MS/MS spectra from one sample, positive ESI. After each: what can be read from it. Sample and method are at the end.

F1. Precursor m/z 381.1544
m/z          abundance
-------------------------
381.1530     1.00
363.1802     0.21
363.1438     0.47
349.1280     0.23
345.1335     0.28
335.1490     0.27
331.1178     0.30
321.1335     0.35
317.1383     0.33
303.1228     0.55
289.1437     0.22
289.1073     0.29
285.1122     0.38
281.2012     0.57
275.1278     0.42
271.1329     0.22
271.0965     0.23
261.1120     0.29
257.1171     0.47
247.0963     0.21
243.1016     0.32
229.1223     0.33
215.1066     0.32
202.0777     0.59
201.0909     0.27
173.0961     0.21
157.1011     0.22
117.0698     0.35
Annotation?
Ion C19H25O8+, likely [M+H]+ of C19H24O8; structure open. (p = 0.94). Retention time: 326 s.
Assigned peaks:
- m/z 381.1530 C19H25O8+ (precursor)
- m/z 363.1438 C19H23O7+
- m/z 349.1280 C18H21O7+
- m/z 345.1335 C19H21O6+
- m/z 335.1490 C18H23O6+
- m/z 331.1178 C18H19O6+
- m/z 321.1335 C17H21O6+
- m/z 317.1383 C18H21O5+
- m/z 303.1228 C17H19O5+
- m/z 289.1437 C17H21O4+
- m/z 289.1073 C16H17O5+
- m/z 285.1122 C17H17O4+
- m/z 275.1278 C16H19O4+
- m/z 271.1329 C17H19O3+
- m/z 271.0965 C16H15O4+
- m/z 261.1120 C15H17O4+
- m/z 257.1171 C16H17O3+
- m/z 247.0963 C14H15O4+
- m/z 243.1016 C15H15O3+
- m/z 229.1223 C15H17O2+
- m/z 215.1066 C14H15O2+
- m/z 201.0909 C13H13O2+
- m/z 173.0961 C12H13O+
- m/z 157.1011 C12H13+
- m/z 117.0698 C9H9+

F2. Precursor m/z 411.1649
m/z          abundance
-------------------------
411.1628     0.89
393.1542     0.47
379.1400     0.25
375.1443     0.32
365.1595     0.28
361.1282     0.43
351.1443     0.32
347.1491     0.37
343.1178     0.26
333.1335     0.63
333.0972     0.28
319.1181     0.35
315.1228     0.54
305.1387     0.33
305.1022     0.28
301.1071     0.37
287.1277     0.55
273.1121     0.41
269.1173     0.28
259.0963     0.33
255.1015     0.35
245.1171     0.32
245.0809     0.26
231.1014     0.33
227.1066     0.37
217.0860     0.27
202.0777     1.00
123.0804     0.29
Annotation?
Ion C20H27O9+, likely [M+H]+ of C20H26O9; structure open. (p = 0.90). Retention time: 326 s.
Assigned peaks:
- m/z 411.1628 C20H27O9+ (precursor)
- m/z 393.1542 C20H25O8+
- m/z 375.1443 C20H23O7+
- m/z 365.1595 C19H25O7+
- m/z 361.1282 C19H21O7+
- m/z 351.1443 C18H23O7+
- m/z 347.1491 C19H23O6+
- m/z 343.1178 C19H19O6+
- m/z 333.1335 C18H21O6+
- m/z 333.0972 C17H17O7+
- m/z 319.1181 C17H19O6+
- m/z 315.1228 C18H19O5+
- m/z 305.1387 C17H21O5+
- m/z 305.1022 C16H17O6+
- m/z 301.1071 C17H17O5+
- m/z 287.1277 C17H19O4+
- m/z 273.1121 C16H17O4+
- m/z 269.1173 C17H17O3+
- m/z 259.0963 C15H15O4+
- m/z 245.1171 C15H17O3+
- m/z 245.0809 C14H13O4+
- m/z 231.1014 C14H15O3+
- m/z 227.1066 C15H15O2+
- m/z 217.0860 C13H13O3+

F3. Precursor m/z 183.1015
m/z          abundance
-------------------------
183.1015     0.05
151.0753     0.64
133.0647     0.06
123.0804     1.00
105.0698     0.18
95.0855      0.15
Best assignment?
Ion formula C10H15O3+; adduct and structure open. (p = 1.00). Retention time: 327 s.
Assigned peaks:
- m/z 183.1015 C10H15O3+ (precursor)
- m/z 151.0753 C9H11O2+
- m/z 133.0647 C9H9O+
- m/z 105.0698 C8H9+
- m/z 95.0855 C7H11+

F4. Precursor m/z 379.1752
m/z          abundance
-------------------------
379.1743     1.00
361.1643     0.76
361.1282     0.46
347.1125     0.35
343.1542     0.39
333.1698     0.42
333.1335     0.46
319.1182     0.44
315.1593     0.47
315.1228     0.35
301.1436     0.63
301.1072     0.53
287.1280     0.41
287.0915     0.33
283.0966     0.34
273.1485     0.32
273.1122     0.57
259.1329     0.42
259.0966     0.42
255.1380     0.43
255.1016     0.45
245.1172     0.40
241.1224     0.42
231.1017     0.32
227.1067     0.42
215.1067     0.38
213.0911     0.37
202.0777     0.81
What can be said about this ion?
Ion C20H27O7+, likely [M+H]+ of C20H26O7; structure open. (p = 0.95). Retention time: 327 s.
Assigned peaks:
- m/z 379.1743 C20H27O7+ (precursor)
- m/z 361.1643 C20H25O6+
- m/z 343.1542 C20H23O5+
- m/z 333.1698 C19H25O5+
- m/z 333.1335 C18H21O6+
- m/z 319.1182 C17H19O6+
- m/z 315.1593 C19H23O4+
- m/z 315.1228 C18H19O5+
- m/z 301.1436 C18H21O4+
- m/z 301.1072 C17H17O5+
- m/z 287.1280 C17H19O4+
- m/z 283.0966 C17H15O4+
- m/z 273.1485 C17H21O3+
- m/z 273.1122 C16H17O4+
- m/z 259.1329 C16H19O3+
- m/z 259.0966 C15H15O4+
- m/z 255.1380 C17H19O2+
- m/z 245.1172 C15H17O3+
- m/z 241.1224 C16H17O2+
- m/z 231.1017 C14H15O3+
- m/z 227.1067 C15H15O2+
- m/z 215.1067 C14H15O2+
- m/z 213.0911 C14H13O2+

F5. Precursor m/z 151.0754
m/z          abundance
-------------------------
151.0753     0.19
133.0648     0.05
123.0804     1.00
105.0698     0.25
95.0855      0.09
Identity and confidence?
Ion formula C9H11O2+; adduct and structure open. (p = 1.00). Retention time: 328 s.
Assigned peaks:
- m/z 151.0753 C9H11O2+ (precursor)
- m/z 133.0648 C9H9O+
- m/z 105.0698 C8H9+
- m/z 95.0855 C7H11+

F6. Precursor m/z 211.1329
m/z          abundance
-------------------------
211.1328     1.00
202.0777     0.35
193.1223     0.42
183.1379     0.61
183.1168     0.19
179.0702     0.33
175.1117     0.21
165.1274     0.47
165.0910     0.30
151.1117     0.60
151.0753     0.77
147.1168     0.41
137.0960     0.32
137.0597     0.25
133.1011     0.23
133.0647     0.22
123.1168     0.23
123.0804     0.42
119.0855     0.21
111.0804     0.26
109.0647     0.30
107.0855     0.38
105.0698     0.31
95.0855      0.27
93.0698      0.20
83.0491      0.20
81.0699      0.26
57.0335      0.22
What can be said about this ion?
Ion formula C12H19O3+; adduct and structure open. (p = 1.00). Retention time: 329 s.
Assigned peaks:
- m/z 211.1328 C12H19O3+ (precursor)
- m/z 193.1223 C12H17O2+
- m/z 183.1379 C11H19O2+
- m/z 175.1117 C12H15O+
- m/z 165.1274 C11H17O+
- m/z 165.0910 C10H13O2+
- m/z 151.1117 C10H15O+
- m/z 151.0753 C9H11O2+
- m/z 147.1168 C11H15+
- m/z 137.0960 C9H13O+
- m/z 137.0597 C8H9O2+
- m/z 133.1011 C10H13+
- m/z 133.0647 C9H9O+
- m/z 123.1168 C9H15+
- m/z 119.0855 C9H11+
- m/z 111.0804 C7H11O+
- m/z 109.0647 C7H9O+
- m/z 107.0855 C8H11+
- m/z 105.0698 C8H9+
- m/z 95.0855 C7H11+
- m/z 93.0698 C7H9+
- m/z 83.0491 C5H7O+
- m/z 81.0699 C6H9+
- m/z 57.0335 C3H5O+

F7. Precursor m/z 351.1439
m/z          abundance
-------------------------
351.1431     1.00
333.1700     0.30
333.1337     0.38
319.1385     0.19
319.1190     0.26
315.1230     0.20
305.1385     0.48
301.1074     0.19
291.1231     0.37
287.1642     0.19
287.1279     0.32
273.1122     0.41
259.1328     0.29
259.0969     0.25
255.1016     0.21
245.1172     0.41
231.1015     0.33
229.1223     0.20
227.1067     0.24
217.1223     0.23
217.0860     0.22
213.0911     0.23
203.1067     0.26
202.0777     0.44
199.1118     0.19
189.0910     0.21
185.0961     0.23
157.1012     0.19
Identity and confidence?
Ion formula C18H23O7+; adduct and structure open. (p = 1.00). Retention time: 329 s.
Assigned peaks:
- m/z 351.1431 C18H23O7+ (precursor)
- m/z 333.1337 C18H21O6+
- m/z 315.1230 C18H19O5+
- m/z 305.1385 C17H21O5+
- m/z 301.1074 C17H17O5+
- m/z 291.1231 C16H19O5+
- m/z 287.1279 C17H19O4+
- m/z 273.1122 C16H17O4+
- m/z 259.1328 C16H19O3+
- m/z 259.0969 C15H15O4+
- m/z 255.1016 C16H15O3+
- m/z 245.1172 C15H17O3+
- m/z 231.1015 C14H15O3+
- m/z 229.1223 C15H17O2+
- m/z 227.1067 C15H15O2+
- m/z 217.1223 C14H17O2+
- m/z 217.0860 C13H13O3+
- m/z 213.0911 C14H13O2+
- m/z 203.1067 C13H15O2+
- m/z 199.1118 C14H15O+
- m/z 189.0910 C12H13O2+
- m/z 185.0961 C13H13O+
- m/z 157.1012 C12H13+

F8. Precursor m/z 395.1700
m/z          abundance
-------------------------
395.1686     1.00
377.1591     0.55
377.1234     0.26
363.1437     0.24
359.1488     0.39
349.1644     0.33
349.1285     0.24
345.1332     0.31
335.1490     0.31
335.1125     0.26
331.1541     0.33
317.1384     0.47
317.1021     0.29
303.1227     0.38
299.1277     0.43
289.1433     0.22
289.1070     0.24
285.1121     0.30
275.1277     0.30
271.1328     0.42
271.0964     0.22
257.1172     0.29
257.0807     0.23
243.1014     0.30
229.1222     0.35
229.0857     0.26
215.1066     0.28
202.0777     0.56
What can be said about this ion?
Ion C20H27O8+, likely [M+H]+ of C20H26O8; structure open. (p = 0.95). Retention time: 330 s.
Assigned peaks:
- m/z 395.1686 C20H27O8+ (precursor)
- m/z 377.1591 C20H25O7+
- m/z 363.1437 C19H23O7+
- m/z 359.1488 C20H23O6+
- m/z 349.1644 C19H25O6+
- m/z 349.1285 C18H21O7+
- m/z 345.1332 C19H21O6+
- m/z 335.1490 C18H23O6+
- m/z 335.1125 C17H19O7+
- m/z 331.1541 C19H23O5+
- m/z 317.1384 C18H21O5+
- m/z 317.1021 C17H17O6+
- m/z 303.1227 C17H19O5+
- m/z 299.1277 C18H19O4+
- m/z 289.1433 C17H21O4+
- m/z 289.1070 C16H17O5+
- m/z 285.1121 C17H17O4+
- m/z 275.1277 C16H19O4+
- m/z 271.1328 C17H19O3+
- m/z 257.1172 C16H17O3+
- m/z 243.1014 C15H15O3+
- m/z 229.1222 C15H17O2+
- m/z 229.0857 C14H13O3+
- m/z 215.1066 C14H15O2+

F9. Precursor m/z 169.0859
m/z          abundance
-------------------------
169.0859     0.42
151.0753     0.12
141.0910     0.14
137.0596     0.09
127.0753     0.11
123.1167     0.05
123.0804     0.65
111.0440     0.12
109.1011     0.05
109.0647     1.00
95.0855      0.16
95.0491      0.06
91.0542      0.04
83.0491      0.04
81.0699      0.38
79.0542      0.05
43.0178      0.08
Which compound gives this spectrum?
Level 3: related to the [M+H-H2O]+ ion of Vanylglycol, COc1cc(C(O)CO)ccc1O, with +H2 (+2.0157 Da). Ion formula C9H13O3+. The scaffold is a hypothesis. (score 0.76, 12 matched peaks). Retention time: 331 s.
Assigned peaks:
- m/z 169.0859 C9H13O3+ (precursor)
- m/z 151.0753 C9H11O2+
- m/z 137.0596 C8H9O2+
- m/z 127.0753 C7H11O2+
- m/z 111.0440 C6H7O2+
- m/z 109.0647 C7H9O+
- m/z 95.0491 C6H7O+
- m/z 91.0542 C7H7+
- m/z 83.0491 C5H7O+
- m/z 81.0699 C6H9+
- m/z 79.0542 C6H7+

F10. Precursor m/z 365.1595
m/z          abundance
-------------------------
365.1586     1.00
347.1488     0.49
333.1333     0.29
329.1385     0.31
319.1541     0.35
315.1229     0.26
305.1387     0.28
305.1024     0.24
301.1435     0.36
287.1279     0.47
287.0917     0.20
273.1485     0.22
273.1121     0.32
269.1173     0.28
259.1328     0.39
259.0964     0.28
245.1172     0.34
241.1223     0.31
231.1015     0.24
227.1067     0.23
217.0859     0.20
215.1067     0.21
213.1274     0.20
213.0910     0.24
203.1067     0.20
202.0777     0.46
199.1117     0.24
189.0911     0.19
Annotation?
Ion formula C19H25O7+; adduct and structure open. (p = 1.00). Retention time: 331 s.
Assigned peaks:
- m/z 365.1586 C19H25O7+ (precursor)
- m/z 347.1488 C19H23O6+
- m/z 333.1333 C18H21O6+
- m/z 329.1385 C19H21O5+
- m/z 319.1541 C18H23O5+
- m/z 315.1229 C18H19O5+
- m/z 305.1387 C17H21O5+
- m/z 305.1024 C16H17O6+
- m/z 301.1435 C18H21O4+
- m/z 287.1279 C17H19O4+
- m/z 287.0917 C16H15O5+
- m/z 273.1485 C17H21O3+
- m/z 273.1121 C16H17O4+
- m/z 269.1173 C17H17O3+
- m/z 259.1328 C16H19O3+
- m/z 259.0964 C15H15O4+
- m/z 245.1172 C15H17O3+
- m/z 241.1223 C16H17O2+
- m/z 231.1015 C14H15O3+
- m/z 227.1067 C15H15O2+
- m/z 217.0859 C13H13O3+
- m/z 215.1067 C14H15O2+
- m/z 213.1274 C15H17O+
- m/z 213.0910 C14H13O2+
- m/z 203.1067 C13H15O2+
- m/z 199.1117 C14H15O+
- m/z 189.0911 C12H13O2+

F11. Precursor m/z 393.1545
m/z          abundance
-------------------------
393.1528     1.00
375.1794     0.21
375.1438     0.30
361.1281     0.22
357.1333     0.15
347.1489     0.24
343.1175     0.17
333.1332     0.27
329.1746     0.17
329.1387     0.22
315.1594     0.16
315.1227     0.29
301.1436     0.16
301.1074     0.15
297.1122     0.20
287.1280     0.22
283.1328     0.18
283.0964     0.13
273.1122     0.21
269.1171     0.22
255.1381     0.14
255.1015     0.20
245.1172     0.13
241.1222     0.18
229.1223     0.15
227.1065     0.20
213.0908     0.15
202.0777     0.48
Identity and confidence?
The ion is best explained as C20H25O8+. Retention time: 331 s.
Assigned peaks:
- m/z 393.1528 C20H25O8+ (precursor)
- m/z 375.1438 C20H23O7+
- m/z 361.1281 C19H21O7+
- m/z 357.1333 C20H21O6+
- m/z 347.1489 C19H23O6+
- m/z 343.1175 C19H19O6+
- m/z 333.1332 C18H21O6+
- m/z 329.1387 C19H21O5+
- m/z 315.1594 C19H23O4+
- m/z 315.1227 C18H19O5+
- m/z 301.1436 C18H21O4+
- m/z 301.1074 C17H17O5+
- m/z 297.1122 C18H17O4+
- m/z 287.1280 C17H19O4+
- m/z 283.1328 C18H19O3+
- m/z 283.0964 C17H15O4+
- m/z 273.1122 C16H17O4+
- m/z 269.1171 C17H17O3+
- m/z 255.1381 C17H19O2+
- m/z 255.1015 C16H15O3+
- m/z 245.1172 C15H17O3+
- m/z 241.1222 C16H17O2+
- m/z 229.1223 C15H17O2+
- m/z 227.1065 C15H15O2+
- m/z 213.0908 C14H13O2+

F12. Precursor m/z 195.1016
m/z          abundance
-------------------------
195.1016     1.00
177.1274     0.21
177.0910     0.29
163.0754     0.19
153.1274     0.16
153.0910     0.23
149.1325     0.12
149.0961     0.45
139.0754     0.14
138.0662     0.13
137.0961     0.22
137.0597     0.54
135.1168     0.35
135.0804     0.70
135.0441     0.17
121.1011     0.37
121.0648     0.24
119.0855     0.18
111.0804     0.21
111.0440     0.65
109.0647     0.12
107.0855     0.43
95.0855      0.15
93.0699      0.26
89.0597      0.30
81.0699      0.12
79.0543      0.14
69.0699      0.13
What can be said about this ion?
Ion formula C11H15O3+; adduct and structure open. (p = 0.99). Retention time: 332 s.
Assigned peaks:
- m/z 195.1016 C11H15O3+ (precursor)
- m/z 177.0910 C11H13O2+
- m/z 163.0754 C10H11O2+
- m/z 153.0910 C9H13O2+
- m/z 149.0961 C10H13O+
- m/z 139.0754 C8H11O2+
- m/z 137.0961 C9H13O+
- m/z 137.0597 C8H9O2+
- m/z 135.0804 C9H11O+
- m/z 135.0441 C8H7O2+
- m/z 121.0648 C8H9O+
- m/z 119.0855 C9H11+
- m/z 111.0804 C7H11O+
- m/z 111.0440 C6H7O2+
- m/z 109.0647 C7H9O+
- m/z 107.0855 C8H11+
- m/z 95.0855 C7H11+
- m/z 93.0699 C7H9+
- m/z 81.0699 C6H9+
- m/z 79.0543 C6H7+
- m/z 69.0699 C5H9+

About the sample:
Source given for the study: environmental samples
Method: laboratory 19
Material: algae extract 15% in marine DOM
Extract: PPL solid-phase extraction
Project: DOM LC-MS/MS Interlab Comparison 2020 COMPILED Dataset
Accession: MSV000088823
